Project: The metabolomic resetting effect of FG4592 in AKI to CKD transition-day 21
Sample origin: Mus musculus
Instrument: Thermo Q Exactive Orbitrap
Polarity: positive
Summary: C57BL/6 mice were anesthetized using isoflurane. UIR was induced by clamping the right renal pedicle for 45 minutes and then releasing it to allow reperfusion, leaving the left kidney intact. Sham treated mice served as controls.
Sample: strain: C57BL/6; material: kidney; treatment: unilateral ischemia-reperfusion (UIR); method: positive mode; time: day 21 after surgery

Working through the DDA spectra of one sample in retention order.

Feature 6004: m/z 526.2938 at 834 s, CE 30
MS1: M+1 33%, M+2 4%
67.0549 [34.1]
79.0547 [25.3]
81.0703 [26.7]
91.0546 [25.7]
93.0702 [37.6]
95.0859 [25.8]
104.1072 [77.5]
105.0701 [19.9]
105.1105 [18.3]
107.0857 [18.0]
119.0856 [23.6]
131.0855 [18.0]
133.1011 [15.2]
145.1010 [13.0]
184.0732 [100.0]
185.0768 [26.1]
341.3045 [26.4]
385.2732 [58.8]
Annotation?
Composition C27H45NO7P+; not identified further. Likely class: Glycerophospholipids. (p = 0.96).
Peak formulas, by exact mass: 341.3045 C21H41O3+; 184.0732 C5H15NO4P+; 145.1010 C11H13+; 133.1011 C10H13+; 131.0855 C10H11+; 119.0856 C9H11+; 107.0857 C8H11+; 105.0701 C8H9+; 104.1072 C5H14NO+; 95.0859 C7H11+; 93.0702 C7H9+; 91.0546 C7H7+; 81.0703 C6H9+; 79.0547 C6H7+; 67.0549 C5H7+

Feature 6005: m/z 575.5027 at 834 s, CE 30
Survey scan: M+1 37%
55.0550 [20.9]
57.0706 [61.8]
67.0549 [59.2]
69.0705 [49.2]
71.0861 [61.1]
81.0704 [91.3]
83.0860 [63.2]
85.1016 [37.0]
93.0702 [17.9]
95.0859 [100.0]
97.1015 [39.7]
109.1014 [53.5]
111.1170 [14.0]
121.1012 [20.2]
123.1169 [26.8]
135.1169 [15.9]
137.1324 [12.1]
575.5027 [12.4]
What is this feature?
Composition C37H67O4+; not identified further. Likely class: Glycerolipids. (p = 1.00).
Peak formulas, by exact mass: 575.5027 C37H67O4+ precursor; 137.1324 C10H17+; 135.1169 C10H15+; 123.1169 C9H15+; 121.1012 C9H13+; 111.1170 C8H15+; 109.1014 C8H13+; 97.1015 C7H13+; 95.0859 C7H11+; 93.0702 C7H9+; 85.1016 C6H13+; 83.0860 C6H11+; 81.0704 C6H9+; 71.0861 C5H11+; 69.0705 C5H9+; 67.0549 C5H7+; 57.0706 C4H9+; 55.0550 C4H7+

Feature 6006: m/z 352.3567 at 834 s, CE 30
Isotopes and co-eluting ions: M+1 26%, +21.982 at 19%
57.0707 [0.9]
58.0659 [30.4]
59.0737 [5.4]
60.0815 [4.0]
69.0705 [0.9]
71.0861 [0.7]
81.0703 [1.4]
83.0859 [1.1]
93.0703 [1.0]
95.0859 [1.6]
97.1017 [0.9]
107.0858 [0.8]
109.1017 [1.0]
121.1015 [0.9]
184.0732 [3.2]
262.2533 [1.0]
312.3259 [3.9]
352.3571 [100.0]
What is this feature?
Composition C23H46NO+; not identified further. (p = 0.99).
Peak formulas, by exact mass: 352.3571 C23H46NO+ precursor; 312.3259 C20H42NO+; 95.0859 C7H11+; 81.0703 C6H9+; 60.0815 C3H10N+; 58.0659 C3H8N+
Possible structures for C23H46NO [M]+ (probability): CCCCCCCCC=CCCCCCCCCC(=O)C[N+](C)(C)C (in silico) (0.08); trimethyl-[(Z)-3-oxoicos-11-en-2-yl]azanium, CCCCCCCCC=CCCCCCCCC(=O)C(C)[N+](C)(C)C (0.04); other (0.88)

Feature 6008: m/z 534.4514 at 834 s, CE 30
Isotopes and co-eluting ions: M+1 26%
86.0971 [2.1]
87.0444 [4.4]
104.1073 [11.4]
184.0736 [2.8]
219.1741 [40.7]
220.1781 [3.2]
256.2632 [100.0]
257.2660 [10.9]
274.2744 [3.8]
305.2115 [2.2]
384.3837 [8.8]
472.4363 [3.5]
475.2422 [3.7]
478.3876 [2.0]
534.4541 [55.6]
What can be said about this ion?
Best ion formula, uncertain: C33H60NO4+. (p = 0.52).
Peak formulas, by exact mass: 534.4541 C33H60NO4+ precursor; 384.3837 C24H50NO2+; 256.2632 C16H34NO+; 219.1741 C15H23O+; 104.1073 C5H14NO+; 87.0444 C4H7O2+

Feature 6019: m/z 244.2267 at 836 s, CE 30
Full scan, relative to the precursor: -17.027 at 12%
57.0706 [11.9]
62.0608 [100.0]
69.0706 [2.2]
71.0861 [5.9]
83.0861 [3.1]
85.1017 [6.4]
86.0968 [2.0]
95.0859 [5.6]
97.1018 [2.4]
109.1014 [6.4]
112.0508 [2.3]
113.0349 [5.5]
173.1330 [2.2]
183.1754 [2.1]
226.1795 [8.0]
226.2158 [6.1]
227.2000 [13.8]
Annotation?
NAE 12:0, C14H29NO2, [M+H]+; N-acylethanolamine by its class-specific fragments.
Peak formulas, by exact mass: 227.2000 C14H27O2+; 109.1014 C8H13+; 95.0859 C7H11+; 85.1017 C6H13+; 71.0861 C5H11+; 62.0608 C2H8NO+; 57.0706 C4H9+

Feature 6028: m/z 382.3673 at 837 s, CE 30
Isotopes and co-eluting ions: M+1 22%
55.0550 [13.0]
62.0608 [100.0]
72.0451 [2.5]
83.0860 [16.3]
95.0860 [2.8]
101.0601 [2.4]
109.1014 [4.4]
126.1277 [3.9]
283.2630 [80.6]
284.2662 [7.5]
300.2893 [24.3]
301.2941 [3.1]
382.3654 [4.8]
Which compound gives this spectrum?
Level 3: NAE 22:1 | C24H47NO2 | [M+H]+.
Peak formulas, by exact mass: 382.3654 C24H48NO2+ precursor; 300.2893 C18H38NO2+; 283.2630 C18H35O2+; 109.1014 C8H13+; 83.0860 C6H11+; 62.0608 C2H8NO+; 55.0550 C4H7+

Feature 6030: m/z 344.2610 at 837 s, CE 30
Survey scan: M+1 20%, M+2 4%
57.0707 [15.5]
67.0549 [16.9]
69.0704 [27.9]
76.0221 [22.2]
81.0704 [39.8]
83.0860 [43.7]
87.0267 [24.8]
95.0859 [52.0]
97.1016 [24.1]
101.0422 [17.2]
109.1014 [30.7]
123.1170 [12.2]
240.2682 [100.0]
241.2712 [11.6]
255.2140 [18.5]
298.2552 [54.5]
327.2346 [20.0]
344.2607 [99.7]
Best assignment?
Ion C19H38NO2S+, likely [M+H]+ of C19H37NO2S; structure open. Likely class: Carboxylic acids and derivatives. (p = 0.95).
Peak formulas, by exact mass: 344.2607 C19H38NO2S+ precursor; 327.2346 C19H35O2S+; 255.2140 C16H31S+; 240.2682 C16H34N+; 123.1170 C9H15+; 109.1014 C8H13+; 101.0422 C5H9S+; 97.1016 C7H13+; 95.0859 C7H11+; 87.0267 C4H7S+; 83.0860 C6H11+; 81.0704 C6H9+; 76.0221 C2H6NS+; 69.0704 C5H9+; 67.0549 C5H7+; 57.0707 C4H9+
Possible structures for C19H37NO2S [M+H]+ (probability): CCCCCCCCCCCCCCCC1NC(C(=O)O)CS1 (in silico) (0.21); other (0.79)

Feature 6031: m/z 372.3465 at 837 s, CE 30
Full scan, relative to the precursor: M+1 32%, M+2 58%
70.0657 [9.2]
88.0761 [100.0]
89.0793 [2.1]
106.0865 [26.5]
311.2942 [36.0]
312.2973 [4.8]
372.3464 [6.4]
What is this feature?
Level 3: related to the [M+H]+ ion of Lauryl diethanolamide, CCCCCCCCCCCC(=O)N(CCO)CCO, with +C6H12 (+84.0939 Da). (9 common, 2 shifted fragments) Ion C22H46NO3+, neutral C22H45NO3. Most simply C6H12 more (longer chain), position undetermined. The link is tentative.
Peak formulas, by exact mass: 372.3464 C22H46NO3+ precursor; 311.2942 C20H39O2+; 106.0865 C4H12NO2+; 88.0761 C4H10NO+; 70.0657 C4H8N+

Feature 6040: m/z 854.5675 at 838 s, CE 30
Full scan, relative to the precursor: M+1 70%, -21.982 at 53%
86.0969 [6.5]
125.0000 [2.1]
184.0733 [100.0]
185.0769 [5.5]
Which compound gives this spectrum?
[M+H]+ of PC 42:10, C50H80NO8P (rule-based lipid annotation).
Peak formulas, by exact mass: 184.0733 C5H15NO4P+; 86.0969 C5H12N+

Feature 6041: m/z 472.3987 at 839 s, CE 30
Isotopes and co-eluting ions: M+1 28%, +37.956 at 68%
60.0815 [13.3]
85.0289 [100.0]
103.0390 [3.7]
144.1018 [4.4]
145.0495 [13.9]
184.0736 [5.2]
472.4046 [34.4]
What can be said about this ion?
Lipid: CAR 20:0;O (C27H53NO5, [M+H]+).
Peak formulas, by exact mass: 472.4046 C27H54NO5+ precursor; 145.0495 C6H9O4+; 144.1018 C7H14NO2+; 85.0289 C4H5O2+; 60.0815 C3H10N+

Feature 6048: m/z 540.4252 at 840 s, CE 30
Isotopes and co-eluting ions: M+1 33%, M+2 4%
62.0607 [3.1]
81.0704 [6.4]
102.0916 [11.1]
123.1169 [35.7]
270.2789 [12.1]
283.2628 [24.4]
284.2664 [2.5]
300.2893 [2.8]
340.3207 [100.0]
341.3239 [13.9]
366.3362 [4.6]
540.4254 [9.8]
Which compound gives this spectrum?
Composition C31H58NO6+; not identified further. Likely class: Fatty Acyls. (p = 0.96).
Peak formulas, by exact mass: 540.4254 C31H58NO6+ precursor; 366.3362 C23H44NO2+; 340.3207 C21H42NO2+; 283.2628 C18H35O2+; 270.2789 C17H36NO+; 123.1169 C9H15+; 102.0916 C5H12NO+; 81.0704 C6H9+

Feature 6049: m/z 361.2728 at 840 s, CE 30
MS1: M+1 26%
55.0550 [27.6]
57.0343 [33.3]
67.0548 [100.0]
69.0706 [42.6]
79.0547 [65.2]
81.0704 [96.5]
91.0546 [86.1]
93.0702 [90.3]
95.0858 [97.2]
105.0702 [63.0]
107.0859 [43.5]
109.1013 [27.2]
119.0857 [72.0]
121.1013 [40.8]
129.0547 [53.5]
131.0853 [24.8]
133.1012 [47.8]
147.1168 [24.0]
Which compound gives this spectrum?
Composition C23H37O3+; not identified further. (p = 1.00).
Peak formulas, by exact mass: 147.1168 C11H15+; 133.1012 C10H13+; 131.0853 C10H11+; 129.0547 C6H9O3+; 121.1013 C9H13+; 119.0857 C9H11+; 109.1013 C8H13+; 107.0859 C8H11+; 105.0702 C8H9+; 95.0858 C7H11+; 93.0702 C7H9+; 91.0546 C7H7+; 81.0704 C6H9+; 79.0547 C6H7+; 69.0706 C5H9+; 67.0548 C5H7+; 57.0343 C3H5O+; 55.0550 C4H7+

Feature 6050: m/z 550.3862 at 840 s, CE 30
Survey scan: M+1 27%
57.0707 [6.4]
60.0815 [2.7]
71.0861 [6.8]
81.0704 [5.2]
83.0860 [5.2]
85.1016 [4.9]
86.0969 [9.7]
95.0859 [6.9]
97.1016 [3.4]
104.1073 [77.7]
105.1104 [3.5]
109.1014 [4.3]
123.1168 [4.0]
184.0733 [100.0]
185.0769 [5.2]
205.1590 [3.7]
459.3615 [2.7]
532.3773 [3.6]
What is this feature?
Lipid: LPC 20:1 (C28H56NO7P, [M+H]+). Double-bond position and branching are not determined.
Peak formulas, by exact mass: 184.0733 C5H15NO4P+; 109.1014 C8H13+; 104.1073 C5H14NO+; 95.0859 C7H11+; 86.0969 C5H12N+; 85.1016 C6H13+; 83.0860 C6H11+; 81.0704 C6H9+; 71.0861 C5H11+; 57.0707 C4H9+

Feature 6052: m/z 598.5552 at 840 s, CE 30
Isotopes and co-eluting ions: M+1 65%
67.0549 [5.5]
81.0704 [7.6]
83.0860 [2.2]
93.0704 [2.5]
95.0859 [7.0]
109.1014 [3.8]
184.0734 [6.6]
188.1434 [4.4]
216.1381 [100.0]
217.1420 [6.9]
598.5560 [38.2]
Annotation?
The ion is best explained as C40H72NO2+.
Peak formulas, by exact mass: 598.5560 C40H72NO2+ precursor; 216.1381 C14H18NO+; 188.1434 C13H18N+; 95.0859 C7H11+; 81.0704 C6H9+; 67.0549 C5H7+

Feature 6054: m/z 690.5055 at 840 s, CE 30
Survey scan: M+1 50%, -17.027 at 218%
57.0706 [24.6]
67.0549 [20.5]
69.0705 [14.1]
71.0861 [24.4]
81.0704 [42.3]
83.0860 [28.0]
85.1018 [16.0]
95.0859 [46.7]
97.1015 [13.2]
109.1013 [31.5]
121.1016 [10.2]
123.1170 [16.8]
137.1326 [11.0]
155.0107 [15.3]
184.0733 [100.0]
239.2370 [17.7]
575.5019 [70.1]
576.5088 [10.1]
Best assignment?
Level 3: PC 29:1 | C37H72NO8P | [M+H]+.
Peak formulas, by exact mass: 239.2370 C16H31O+; 184.0733 C5H15NO4P+; 155.0107 C3H8O5P+; 137.1326 C10H17+; 123.1170 C9H15+; 121.1016 C9H13+; 109.1013 C8H13+; 97.1015 C7H13+; 95.0859 C7H11+; 85.1018 C6H13+; 83.0860 C6H11+; 81.0704 C6H9+; 71.0861 C5H11+; 69.0705 C5H9+; 67.0549 C5H7+; 57.0706 C4H9+

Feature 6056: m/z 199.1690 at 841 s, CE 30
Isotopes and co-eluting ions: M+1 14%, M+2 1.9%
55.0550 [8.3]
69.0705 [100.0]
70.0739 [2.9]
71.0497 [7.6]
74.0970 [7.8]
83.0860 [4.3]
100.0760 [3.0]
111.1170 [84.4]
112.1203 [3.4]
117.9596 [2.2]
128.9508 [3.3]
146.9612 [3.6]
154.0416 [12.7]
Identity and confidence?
Composition C12H23O2+; not identified further. (p = 1.00).
Peak formulas, by exact mass: 111.1170 C8H15+; 83.0860 C6H11+; 71.0497 C4H7O+; 69.0705 C5H9+; 55.0550 C4H7+
Possible structures for C12H24O3 [M+H-H2O]+ (probability): CC(C)C(=O)OCC(C)(C)C(O)C(C)C (0.16); other (0.84)
